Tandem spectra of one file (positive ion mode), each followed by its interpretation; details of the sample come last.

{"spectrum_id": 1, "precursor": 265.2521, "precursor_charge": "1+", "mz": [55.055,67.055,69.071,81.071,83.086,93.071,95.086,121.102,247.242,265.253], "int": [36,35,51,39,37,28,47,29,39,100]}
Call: Composition C18H33O+; not identified further. Class: Fatty Acyls. Confidence 1.00. RT = 4 s.
Annotated peaks: 55.055 C4H7+ | 67.055 C5H7+ | 69.071 C5H9+ | 81.071 C6H9+ | 83.086 C6H11+ | 93.071 C7H9+ | 95.086 C7H11+ | 121.102 C9H13+ | 247.242 C18H31+ loss of H2O | 265.253 C18H33O+ (precursor)

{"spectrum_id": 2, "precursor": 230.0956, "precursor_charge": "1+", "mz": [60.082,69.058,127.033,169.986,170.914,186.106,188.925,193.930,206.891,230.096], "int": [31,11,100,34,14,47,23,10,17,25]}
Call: Composition C9H16N3O2S+; not identified further. Class: Carboxylic acids and derivatives. Confidence 1.00. RT = 22 s.
Annotated peaks: 60.082 C3H10N+ | 127.033 C5H7N2S+ | 186.106 C8H16N3S+ loss of CO2 | 230.096 C9H16N3O2S+ (precursor)

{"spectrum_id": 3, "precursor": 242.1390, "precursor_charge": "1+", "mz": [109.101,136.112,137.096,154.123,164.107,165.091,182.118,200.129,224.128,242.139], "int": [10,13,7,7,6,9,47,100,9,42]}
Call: C12H20NO4+; most likely C12H19NO4 as [M+H]+. No structure assigned. Confidence 0.74. RT = 138 s.
Annotated peaks: 109.101 C8H13+ | 136.112 C9H14N+ | 137.096 C9H13O+ | 154.123 C9H16NO+ loss of C3H4O3 | 164.107 C10H14NO+ loss of C2H6O3 | 165.091 C10H13O2+ loss of C2H7NO2 | 182.118 C10H16NO2+ loss of C2H4O2 | 200.129 C10H18NO3+ loss of C2H2O | 224.128 C12H18NO3+ loss of H2O | 242.139 C12H20NO4+ (precursor)

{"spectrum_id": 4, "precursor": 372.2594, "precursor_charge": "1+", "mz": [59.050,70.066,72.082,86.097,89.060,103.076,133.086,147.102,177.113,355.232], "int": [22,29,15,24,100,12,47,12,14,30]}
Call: Composition C16H38NO8+; not identified further. Class: Organooxygen compounds. Confidence 1.00. RT = 139 s.
Annotated peaks: 59.050 C3H7O+ | 89.060 C4H9O2+ | 103.076 C5H11O2+ | 133.086 C6H13O3+ | 147.102 C7H15O3+ | 177.113 C8H17O4+

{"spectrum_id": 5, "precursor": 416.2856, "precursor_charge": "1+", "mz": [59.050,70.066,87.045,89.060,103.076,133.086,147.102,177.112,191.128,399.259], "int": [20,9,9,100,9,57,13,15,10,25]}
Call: C18H42NO9+; most likely C18H38O9 as [M+NH4]+. No structure assigned. Class: Organooxygen compounds. Confidence 0.98. RT = 140 s.
Ranked candidates for C18H38O9 [M+NH4]+: CC(O)COC(C)COCCOCCOCCOCCOCCOCCO (in silico), p=13% | COCCOCCOCCOCCOCCOCCOCCOCCCO, p=5% | COCCOCCOCCOCCOCCOCCOCCOCCOC, p=5% | CC(CO)OCC(C)OCCOCCOCCOCCOCCOCCO (in silico), p=3% | none of these, p=74%
Annotated peaks: 59.050 C3H7O+ | 87.045 C4H7O2+ | 89.060 C4H9O2+ | 103.076 C5H11O2+ | 133.086 C6H13O3+ | 147.102 C7H15O3+ | 177.112 C8H17O4+ | 191.128 C9H19O4+ | 399.259 C18H39O9+ loss of NH3

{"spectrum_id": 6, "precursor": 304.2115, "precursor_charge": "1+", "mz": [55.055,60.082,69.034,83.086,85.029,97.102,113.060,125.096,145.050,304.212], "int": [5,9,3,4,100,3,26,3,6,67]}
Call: Lipid: CAR 8:0;O (C15H29NO5, [M+H]+). Only the carbons, unsaturation and extra oxygens of the chain are known. RT = 142 s.
Annotated peaks: 55.055 C4H7+ | 60.082 C3H10N+ | 85.029 C4H5O2+ | 113.060 C6H9O2+ | 145.050 C6H9O4+ | 304.212 C15H30NO5+ (precursor)

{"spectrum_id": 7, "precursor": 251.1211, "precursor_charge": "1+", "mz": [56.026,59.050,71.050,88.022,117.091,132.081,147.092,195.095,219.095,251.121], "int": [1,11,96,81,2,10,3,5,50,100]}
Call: Level 4: C13H18N2OS | [M+H]+. RT = 143 s.
Annotated peaks: 59.050 C3H7O+ | 71.050 C4H7O+ | 88.022 C3H6NS+ | 132.081 C9H10N+ | 195.095 C10H15N2S+ loss of C3H4O | 219.095 C12H15N2S+ loss of CH4O | 251.121 C13H19N2OS+ (precursor)

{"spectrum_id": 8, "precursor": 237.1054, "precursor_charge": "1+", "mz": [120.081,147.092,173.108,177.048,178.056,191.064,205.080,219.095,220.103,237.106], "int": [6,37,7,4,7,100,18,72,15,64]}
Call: Formula only (level 4): C12H16N2OS, [M+H]+. RT = 143 s.
Annotated peaks: 120.081 C8H10N+ | 147.092 C9H11N2+ loss of C3H6OS | 173.108 C11H13N2+ loss of CH4OS | 177.048 C9H9N2S+ loss of C3H8O | 191.064 C10H11N2S+ loss of C2H6O | 205.080 C11H13N2S+ loss of CH4O | 219.095 C12H15N2S+ loss of H2O | 220.103 C12H16N2S+• | 237.106 C12H17N2OS+ (precursor)

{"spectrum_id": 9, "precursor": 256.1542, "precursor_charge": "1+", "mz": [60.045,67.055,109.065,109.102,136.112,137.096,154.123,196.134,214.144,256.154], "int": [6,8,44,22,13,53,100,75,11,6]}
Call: Composition C13H22NO4+; not identified further. Confidence 0.99. RT = 149 s.
Annotated peaks: 60.045 C2H6NO+ | 67.055 C5H7+ | 109.065 C7H9O+ | 109.102 C8H13+ | 136.112 C9H14N+ | 137.096 C9H13O+ | 154.123 C9H16NO+ | 196.134 C11H18NO2+ loss of C2H4O2 | 214.144 C11H20NO3+ loss of C2H2O | 256.154 C13H22NO4+ (precursor)

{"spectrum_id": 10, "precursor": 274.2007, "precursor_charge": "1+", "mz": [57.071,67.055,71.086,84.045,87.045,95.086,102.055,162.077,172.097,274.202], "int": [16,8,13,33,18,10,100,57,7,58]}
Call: C14H28NO4+; most likely C14H27NO4 as [M+H]+. No structure assigned. Confidence 0.90. RT = 155 s.
Ranked candidates for C14H27NO4 [M+H]+: CCCCCC(CC)NC(CCCC(=O)O)C(=O)O, p=7% | 3-[2-carboxyethyl(octan-3-yl)amino]propanoic acid, CCCCCC(CC)N(CCC(=O)O)CCC(=O)O, p=7% | none of these, p=86%
Annotated peaks: 57.071 C4H9+ | 67.055 C5H7+ | 71.086 C5H11+ | 84.045 C4H6NO+ | 87.045 C4H7O2+ | 95.086 C7H11+ | 102.055 C4H8NO2+ | 162.077 C6H12NO4+ | 172.097 C8H14NO3+ | 274.202 C14H28NO4+ (precursor)

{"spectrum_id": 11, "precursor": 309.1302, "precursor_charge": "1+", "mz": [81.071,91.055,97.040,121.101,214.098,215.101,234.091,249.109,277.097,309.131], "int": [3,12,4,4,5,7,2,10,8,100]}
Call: C14H22NaO6+; most likely C14H22O6 as [M+Na]+. No structure assigned. Confidence 0.91. RT = 159 s.
Annotated peaks: 81.071 C6H9+ | 91.055 C7H7+ | 121.101 C9H13+ | 309.131 C14H22NaO6+ (precursor)

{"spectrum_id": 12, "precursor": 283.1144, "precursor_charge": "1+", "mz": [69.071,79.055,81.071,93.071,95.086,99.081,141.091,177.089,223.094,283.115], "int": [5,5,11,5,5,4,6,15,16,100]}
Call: C12H20NaO6+; most likely C12H20O6 as [M+Na]+. No structure assigned. Confidence 0.98. RT = 160 s.
Annotated peaks: 69.071 C5H9+ | 79.055 C6H7+ | 81.071 C6H9+ | 93.071 C7H9+ | 95.086 C7H11+ | 99.081 C6H11O+ | 141.091 C8H13O2+ | 177.089 C9H14NaO2+ | 223.094 C10H16NaO4+ loss of C2H4O2 | 283.115 C12H20NaO6+ (precursor)

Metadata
Organism: Mus musculus
Acquired on: Q Exactive Plus
Latitude and longitude as deposited: 35.19 N, 97.44 W
Method: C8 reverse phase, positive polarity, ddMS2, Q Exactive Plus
Material: lung tissue
Treatment: uninfected control
Health: healthy
Extract: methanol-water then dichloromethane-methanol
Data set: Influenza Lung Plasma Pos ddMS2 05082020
